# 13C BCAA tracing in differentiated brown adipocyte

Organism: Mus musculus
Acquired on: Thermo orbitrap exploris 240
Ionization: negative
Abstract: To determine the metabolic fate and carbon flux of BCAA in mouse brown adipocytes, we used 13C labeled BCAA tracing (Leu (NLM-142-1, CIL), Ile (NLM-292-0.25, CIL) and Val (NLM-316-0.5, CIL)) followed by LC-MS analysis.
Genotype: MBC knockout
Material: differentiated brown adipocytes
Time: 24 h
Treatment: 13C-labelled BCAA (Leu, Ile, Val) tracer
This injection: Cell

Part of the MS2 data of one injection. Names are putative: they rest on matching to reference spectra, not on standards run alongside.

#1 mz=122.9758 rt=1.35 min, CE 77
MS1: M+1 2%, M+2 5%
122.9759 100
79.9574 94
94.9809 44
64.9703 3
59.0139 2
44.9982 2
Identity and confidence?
Ion C2H3O4S-, likely [M-H]- of C2H4O4S; structure open. Likely class: Organic sulfonic acids and derivatives.
Possible structures for C2H4O4S [M-H]- (probability): Sulfoacetaldehyde, O=CCS(=O)(=O)O 48% | oxirane-2-sulfonic acid, O=S(=O)(O)C1CO1 4% | something else 48%

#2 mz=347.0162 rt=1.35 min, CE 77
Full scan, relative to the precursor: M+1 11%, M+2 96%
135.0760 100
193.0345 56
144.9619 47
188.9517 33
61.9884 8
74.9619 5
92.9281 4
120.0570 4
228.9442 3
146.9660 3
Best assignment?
Not annotated.

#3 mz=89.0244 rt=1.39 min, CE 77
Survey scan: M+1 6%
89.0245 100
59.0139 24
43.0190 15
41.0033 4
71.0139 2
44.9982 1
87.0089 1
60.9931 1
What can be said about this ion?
Fragment formulas: 71.0139 C3H3O2-, 59.0139 C2H3O2-, 43.0190 C2H3O-, 41.0033 C2HO-. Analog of 4-hydroxycyclohexanecarboxylic acid (O=C(O)C1CCC(O)CC1); mass difference -54.0470, -C4H6. 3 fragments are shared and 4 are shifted. So [M-H]- of C3H6O3. The scaffold is a hypothesis.

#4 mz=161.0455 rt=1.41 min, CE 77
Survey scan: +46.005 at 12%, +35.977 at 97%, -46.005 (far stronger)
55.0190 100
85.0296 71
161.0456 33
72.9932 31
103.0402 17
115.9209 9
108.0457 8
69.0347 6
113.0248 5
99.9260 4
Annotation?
Fragment formulas: 113.0248 C5H5O3-, 103.0402 C4H7O3-, 85.0296 C4H5O2-, 72.9932 C2HO3-, 69.0347 C4H5O-, 55.0190 C3H3O-. Ion formula C6H9O5-; adduct and structure open.

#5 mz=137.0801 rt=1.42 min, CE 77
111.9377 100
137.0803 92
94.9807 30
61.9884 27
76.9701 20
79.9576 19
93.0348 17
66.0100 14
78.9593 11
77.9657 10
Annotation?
Unassigned.

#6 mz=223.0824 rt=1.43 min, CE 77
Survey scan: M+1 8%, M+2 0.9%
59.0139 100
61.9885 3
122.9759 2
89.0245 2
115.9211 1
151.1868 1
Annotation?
Ion formula C8H15O7-; adduct and structure open.

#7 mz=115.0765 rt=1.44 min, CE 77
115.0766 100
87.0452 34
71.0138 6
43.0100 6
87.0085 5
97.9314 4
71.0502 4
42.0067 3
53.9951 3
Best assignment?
Main product ions: 87.0452 C4H7O2-, 71.0502 C4H7O-, 71.0138 C3H3O2-. Ion C6H11O2-, likely [M-H]- of C6H12O2; structure open. Likely class: Fatty Acyls.
Possible structures for C6H12O2 [M-H]- (probability): 2,2-dimethylbutyric acid, CCC(C)(C)C(=O)O 44% | hexanoate, CCCCCC(=O)O 19% | 2-ethylbutyric acid, CCC(CC)C(=O)O 10% | 2-Methylvaleric Acid, CCCC(C)C(=O)O 4% | 4-Methylvaleric acid, CC(C)CCC(=O)O 3% | something else 20%

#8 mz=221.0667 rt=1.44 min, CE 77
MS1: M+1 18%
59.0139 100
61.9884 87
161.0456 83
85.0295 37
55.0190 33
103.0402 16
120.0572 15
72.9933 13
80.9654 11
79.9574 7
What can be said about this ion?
Assigned ions: 161.0456 C6H9O5-, 59.0139 C2H3O2-. Ion formula C8H13O7-; adduct and structure open.

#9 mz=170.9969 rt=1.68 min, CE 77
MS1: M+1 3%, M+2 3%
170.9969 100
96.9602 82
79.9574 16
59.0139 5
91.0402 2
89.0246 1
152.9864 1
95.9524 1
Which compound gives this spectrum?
Assigned ions: 96.9602 HO4S-, 59.0139 C2H3O2-. Ion formula C3H7O6S-; adduct and structure open. Likely class: Organic sulfuric acids and derivatives.

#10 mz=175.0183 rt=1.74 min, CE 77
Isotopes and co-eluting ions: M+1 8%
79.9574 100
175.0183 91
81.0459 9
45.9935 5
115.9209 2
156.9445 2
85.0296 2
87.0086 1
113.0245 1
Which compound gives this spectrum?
Ion C5H7N2O3S-, likely [M-H]- of C5H8N2O3S; structure open.
Possible structures for C5H8N2O3S [M-H]- (probability): Cc1nccn1CS(=O)(=O)O (in silico) 14% | Cn1ccnc1CS(=O)(=O)O (in silico) 3% | something else 83%

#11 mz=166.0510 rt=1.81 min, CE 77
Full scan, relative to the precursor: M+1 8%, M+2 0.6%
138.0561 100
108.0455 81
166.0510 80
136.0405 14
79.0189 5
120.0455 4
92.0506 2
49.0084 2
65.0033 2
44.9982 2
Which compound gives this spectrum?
The precursor loses CO (carbon monoxide) to 138.0561, CH2O (formaldehyde) to 136.0405. [M-H]- of Pyridoxal (C8H9NO3); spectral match. Cc1ncc(CO)c(C=O)c1O. Class: Pyridines and derivatives.

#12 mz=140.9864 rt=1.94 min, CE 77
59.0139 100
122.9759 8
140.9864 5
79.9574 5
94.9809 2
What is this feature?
Peaks explained: 122.9759 C2H3O4S-, 59.0139 C2H3O2-. Ion formula C2H5O5S-; adduct and structure open. Likely class: Organic sulfonic acids and derivatives.

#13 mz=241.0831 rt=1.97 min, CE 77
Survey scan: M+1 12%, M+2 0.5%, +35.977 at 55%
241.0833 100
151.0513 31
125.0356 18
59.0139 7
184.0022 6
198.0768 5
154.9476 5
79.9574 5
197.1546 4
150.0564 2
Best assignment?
Assigned ions: 198.0768 C9H12NO4-, 151.0513 C7H7N2O2-, 150.0564 C8H8NO2-, 125.0356 C5H5N2O2-. Tentative: Thymidine (C10H14N2O5, [M-H]-), Cc1cn(C2CC(O)C(CO)O2)c(=O)[nH]c1=O, or a close isomer. Compound class: Nucleosides, nucleotides, and analogues > Pyrimidine nucleosides.

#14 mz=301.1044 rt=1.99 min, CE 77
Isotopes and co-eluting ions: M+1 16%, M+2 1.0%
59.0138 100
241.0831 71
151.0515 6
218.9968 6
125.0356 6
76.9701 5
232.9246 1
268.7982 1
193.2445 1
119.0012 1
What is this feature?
Main product ions: 241.0831 C10H13N2O5-, 59.0138 C2H3O2-. Ion formula C12H17N2O7-; adduct and structure open. Likely class: Pyrimidine nucleosides.

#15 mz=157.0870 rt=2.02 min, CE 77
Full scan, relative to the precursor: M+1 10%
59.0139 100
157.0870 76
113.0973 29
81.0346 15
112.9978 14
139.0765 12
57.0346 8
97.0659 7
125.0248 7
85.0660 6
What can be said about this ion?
Peaks explained: 139.0765 C8H11O2-, 113.0973 C7H13O-, 97.0659 C6H9O-, 81.0346 C5H5O-, 59.0139 C2H3O2-, 57.0346 C3H5O-. Ion formula C8H13O3-; adduct and structure open.

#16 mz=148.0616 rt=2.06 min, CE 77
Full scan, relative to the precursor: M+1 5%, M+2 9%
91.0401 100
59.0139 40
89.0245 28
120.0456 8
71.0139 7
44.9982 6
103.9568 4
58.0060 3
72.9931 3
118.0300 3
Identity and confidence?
Ion C5H10NO4-, likely [M-H]- of C5H11NO4; structure open.
Possible structures for C5H11NO4 [M-H]- (probability): N-(2,3-dihydroxypropoxymethyl)formamide, O=CNCOCC(O)CO 17% | 2,3-dihydroxypropyl N-methylcarbamate, CNC(=O)OCC(O)CO 6% | 1,3-dihydroxypropan-2-yl N-methylcarbamate, CNC(=O)OC(CO)CO 6% | something else 71%

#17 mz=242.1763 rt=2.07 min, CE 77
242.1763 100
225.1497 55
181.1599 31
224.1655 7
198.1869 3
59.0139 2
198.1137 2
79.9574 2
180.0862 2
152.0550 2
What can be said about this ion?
Assigned ions: 225.1497 C13H21O3-, 224.1655 C13H22NO2-, 198.1869 C12H24NO-, 198.1137 C10H16NO3-, 181.1599 C12H21O-, 59.0139 C2H3O2-. Ion C13H24NO3-, likely [M-H]- of C13H25NO3; structure open. Likely class: Fatty Acyls.
Possible structures for C13H25NO3 [M-H]- (probability): 13-amino-13-oxotridecanoic acid, NC(=O)CCCCCCCCCCCC(=O)O (in silico) 17% | something else 83%

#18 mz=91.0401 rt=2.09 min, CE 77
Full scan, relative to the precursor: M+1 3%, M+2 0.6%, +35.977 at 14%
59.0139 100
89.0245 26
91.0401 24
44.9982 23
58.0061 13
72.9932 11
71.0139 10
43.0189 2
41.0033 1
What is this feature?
Assigned ions: 59.0139 C2H3O2-, 44.9982 CHO2-. Ion formula C3H7O3-; adduct and structure open. Likely class: Organooxygen compounds.

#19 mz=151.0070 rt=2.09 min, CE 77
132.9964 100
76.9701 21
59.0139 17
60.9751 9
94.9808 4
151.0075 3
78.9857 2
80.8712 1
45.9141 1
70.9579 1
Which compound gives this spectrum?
Peaks explained: 132.9964 C4H5O3S-, 76.9701 CHO2S-, 60.9751 CHOS-, 59.0139 C2H3O2-. Ion formula C4H7O4S-; adduct and structure open.

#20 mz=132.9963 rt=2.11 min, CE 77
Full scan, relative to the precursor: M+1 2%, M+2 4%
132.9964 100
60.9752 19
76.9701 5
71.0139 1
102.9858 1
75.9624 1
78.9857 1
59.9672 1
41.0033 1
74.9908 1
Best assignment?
Peaks explained: 76.9701 CHO2S-, 60.9752 CHOS-. Ion formula probably C4H5O3S-.

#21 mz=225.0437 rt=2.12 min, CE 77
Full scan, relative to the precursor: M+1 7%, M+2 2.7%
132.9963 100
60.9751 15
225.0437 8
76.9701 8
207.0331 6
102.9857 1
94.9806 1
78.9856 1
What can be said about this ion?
Assigned ions: 207.0331 C7H11O5S-, 132.9963 C4H5O3S-, 76.9701 CHO2S-, 60.9751 CHOS-. Ion C7H13O6S-, likely [M-H]- of C7H14O6S; structure open.

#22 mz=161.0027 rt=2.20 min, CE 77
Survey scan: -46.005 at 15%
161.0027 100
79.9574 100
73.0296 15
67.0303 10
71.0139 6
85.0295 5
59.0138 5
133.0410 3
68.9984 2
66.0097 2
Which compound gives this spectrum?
Assigned ions: 85.0295 C4H5O2-, 73.0296 C3H5O2-, 71.0139 C3H3O2-, 67.0303 C3H3N2-, 59.0138 C2H3O2-. Ion formula C4H5N2O3S-; adduct and structure open.

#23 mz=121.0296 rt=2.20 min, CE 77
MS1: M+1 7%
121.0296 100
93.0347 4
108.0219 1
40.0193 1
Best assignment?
Ion C7H5O2-, likely [M-H]- of C7H6O2; structure open.
Possible structures for C7H6O2 [M-H]- (probability): 2-Hydroxybenzaldehyde, O=Cc1ccccc1O 30% | 3-Hydroxybenzaldehyde, O=Cc1cccc(O)c1 6% | something else 64%

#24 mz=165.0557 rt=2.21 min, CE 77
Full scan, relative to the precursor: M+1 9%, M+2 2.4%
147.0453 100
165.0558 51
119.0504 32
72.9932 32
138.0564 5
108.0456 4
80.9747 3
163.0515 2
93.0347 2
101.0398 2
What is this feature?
Fragments: 147.0453 C9H7O2-, 119.0504 C8H7O-, 72.9932 C2HO3-. Ion formula C9H9O3-; adduct and structure open.

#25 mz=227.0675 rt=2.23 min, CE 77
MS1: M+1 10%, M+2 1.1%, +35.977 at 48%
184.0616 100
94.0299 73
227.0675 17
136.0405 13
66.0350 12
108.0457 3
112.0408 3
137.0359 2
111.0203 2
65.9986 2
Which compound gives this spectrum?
Fragments: 184.0616 C8H10NO4-, 136.0405 C7H6NO2-, 94.0299 C5H4NO-. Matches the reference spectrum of deoxyuridine. Formula C9H12N2O5, ion [M-H]-, structure O=c1ccn(C2CC(O)C(CO)O2)c(=O)[nH]1. Compound class: Nucleosides, nucleotides, and analogues > Pyrimidine nucleosides.

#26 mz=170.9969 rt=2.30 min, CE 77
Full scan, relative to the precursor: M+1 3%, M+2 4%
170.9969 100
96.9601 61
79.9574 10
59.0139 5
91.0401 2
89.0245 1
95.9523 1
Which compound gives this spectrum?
Peaks explained: 96.9601 HO4S-, 59.0139 C2H3O2-. Ion formula C3H7O6S-; adduct and structure open. Likely class: Organic sulfuric acids and derivatives.

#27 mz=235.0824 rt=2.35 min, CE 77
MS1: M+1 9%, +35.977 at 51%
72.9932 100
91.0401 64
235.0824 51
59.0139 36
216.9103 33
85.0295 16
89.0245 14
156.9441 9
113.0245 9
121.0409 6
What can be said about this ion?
Fragments: 91.0401 C3H7O3-, 72.9932 C2HO3-. Ion C9H15O7-, likely [M-H]- of C9H16O7; structure open.

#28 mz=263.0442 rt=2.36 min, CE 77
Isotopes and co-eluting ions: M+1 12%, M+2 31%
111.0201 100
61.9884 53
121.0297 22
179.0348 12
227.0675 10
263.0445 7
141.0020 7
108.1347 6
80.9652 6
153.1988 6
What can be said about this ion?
Fragment formulas: 227.0675 C9H11N2O5-, 179.0348 C9H7O4-, 121.0297 C7H5O2-, 111.0201 C4H3N2O2-. Ion formula C9H12ClN2O5-; adduct and structure open. Likely class: Pyrimidine nucleosides.

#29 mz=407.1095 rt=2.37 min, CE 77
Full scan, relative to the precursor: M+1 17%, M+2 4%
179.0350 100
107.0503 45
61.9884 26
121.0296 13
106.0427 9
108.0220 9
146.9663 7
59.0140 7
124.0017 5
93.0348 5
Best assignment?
Fragments: 179.0350 C9H7O4-, 121.0296 C7H5O2-, 107.0503 C7H7O-, 93.0348 C6H5O-, 59.0140 C2H3O2-. Precursor ion composition C18H19N2O9-; no structure assigned.

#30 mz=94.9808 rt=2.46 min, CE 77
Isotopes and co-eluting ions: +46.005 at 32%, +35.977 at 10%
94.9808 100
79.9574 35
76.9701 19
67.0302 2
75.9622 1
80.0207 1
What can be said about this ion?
Ion CH3O3S-, likely [M-H]- of CH4O3S; structure open.
Possible structures for CH4O3S [M-H]- (probability): Methanesulfonic acid, CS(=O)(=O)O 25% | O=[SH](O)=CO 3% | something else 72%

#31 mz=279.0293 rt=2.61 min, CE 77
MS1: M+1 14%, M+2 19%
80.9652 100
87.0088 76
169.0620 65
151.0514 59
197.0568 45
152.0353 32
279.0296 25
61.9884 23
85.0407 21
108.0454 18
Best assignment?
Peaks explained: 197.0568 C8H9N2O4-, 169.0620 C7H9N2O3-, 152.0353 C7H6NO3-, 151.0514 C7H7N2O2-, 87.0088 C3H3O3-, 80.9652 HO3S-. Level 4: C8H11N2O7S-.

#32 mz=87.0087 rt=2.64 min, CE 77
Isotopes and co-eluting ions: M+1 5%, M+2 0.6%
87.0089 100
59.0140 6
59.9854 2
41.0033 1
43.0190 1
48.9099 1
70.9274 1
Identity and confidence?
Main product ions: 59.0140 C2H3O2-, 43.0190 C2H3O-, 41.0033 C2HO-. Ion formula C3H3O3-; adduct and structure open.

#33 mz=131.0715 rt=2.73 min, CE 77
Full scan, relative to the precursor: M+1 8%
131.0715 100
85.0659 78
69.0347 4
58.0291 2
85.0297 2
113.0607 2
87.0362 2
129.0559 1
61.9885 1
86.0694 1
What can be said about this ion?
Fragments: 85.0659 C5H9O-, 69.0347 C4H5O-. Ion formula C6H11O3-; adduct and structure open.

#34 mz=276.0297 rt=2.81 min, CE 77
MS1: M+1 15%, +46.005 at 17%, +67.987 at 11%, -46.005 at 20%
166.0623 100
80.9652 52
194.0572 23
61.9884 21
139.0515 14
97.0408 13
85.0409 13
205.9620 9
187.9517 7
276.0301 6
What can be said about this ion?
Ion formula C8H10N3O6S-; adduct and structure open. Likely class: Carboxylic acids and derivatives.

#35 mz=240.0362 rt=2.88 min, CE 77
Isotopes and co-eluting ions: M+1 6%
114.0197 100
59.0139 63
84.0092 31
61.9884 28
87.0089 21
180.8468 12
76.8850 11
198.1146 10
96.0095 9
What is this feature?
Fragment formulas: 114.0197 C4H4NO3-, 84.0092 C3H2NO2-, 59.0139 C2H3O2-. The ion is best explained as C6H10NO9-.

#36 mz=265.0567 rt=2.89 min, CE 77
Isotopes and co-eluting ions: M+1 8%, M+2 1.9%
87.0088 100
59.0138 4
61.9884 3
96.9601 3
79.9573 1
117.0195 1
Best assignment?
Peaks explained: 87.0088 C3H3O3-, 59.0138 C2H3O2-. Ion formula probably C9H13O9-.
Possible structures for C9H14O9 [M-H]- (probability): CC(=O)C(=O)OC1(O)OC(CO)C(O)C(O)C1O 27% | something else 73%

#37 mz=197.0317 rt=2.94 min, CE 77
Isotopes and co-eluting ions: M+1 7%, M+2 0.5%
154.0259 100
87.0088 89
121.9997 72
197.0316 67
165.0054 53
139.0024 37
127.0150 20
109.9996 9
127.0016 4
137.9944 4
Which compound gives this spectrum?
Assigned ions: 154.0259 C5H4N3O3-, 121.9997 C4N3O2-, 87.0088 C3H3O3-. Ion formula C6H5N4O4-; adduct and structure open.

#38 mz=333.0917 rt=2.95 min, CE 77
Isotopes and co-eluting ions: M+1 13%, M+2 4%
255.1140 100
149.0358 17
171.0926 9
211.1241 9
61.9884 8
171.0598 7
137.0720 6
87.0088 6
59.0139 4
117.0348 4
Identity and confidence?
Assigned ions: 255.1140 C15H15N2O2-, 211.1241 C14H15N2-, 171.0926 C11H11N2-, 149.0358 C7H5N2O2-. Ion C16H17N2O4S-, likely [M-H]- of C16H18N2O4S; structure open.
Possible structures for C16H18N2O4S [M-H]- (probability): benzylpenicillenic acid, CC(C)(S)C(NC=C1N=C(Cc2ccccc2)OC1=O)C(=O)O 35% | Penicillin G, CC1(C)SC2C(NC(=O)Cc3ccccc3)C(=O)N2C1C(=O)O 19% | benzylpenillic acid, CC1(C)SC2C(C(=O)O)N=C(Cc3ccccc3)N2C1C(=O)O 6% | CC1(C)SC(C2N=C(Cc3ccccc3)OC2=O)NC1C(=O)O 4% | something else 36%
